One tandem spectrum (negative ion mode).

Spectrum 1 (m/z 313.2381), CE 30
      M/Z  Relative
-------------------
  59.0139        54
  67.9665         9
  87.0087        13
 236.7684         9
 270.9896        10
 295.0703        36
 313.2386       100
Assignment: The ion is C18H33O4-. RT = 1.1 min.
Annotated peaks: m/z 59.0139 C2H3O2-; m/z 87.0087 C3H3O3-; m/z 313.2386 C18H33O4- (precursor)

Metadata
Acquired on: Thermo Orbitrap ID-X Tribrid
Study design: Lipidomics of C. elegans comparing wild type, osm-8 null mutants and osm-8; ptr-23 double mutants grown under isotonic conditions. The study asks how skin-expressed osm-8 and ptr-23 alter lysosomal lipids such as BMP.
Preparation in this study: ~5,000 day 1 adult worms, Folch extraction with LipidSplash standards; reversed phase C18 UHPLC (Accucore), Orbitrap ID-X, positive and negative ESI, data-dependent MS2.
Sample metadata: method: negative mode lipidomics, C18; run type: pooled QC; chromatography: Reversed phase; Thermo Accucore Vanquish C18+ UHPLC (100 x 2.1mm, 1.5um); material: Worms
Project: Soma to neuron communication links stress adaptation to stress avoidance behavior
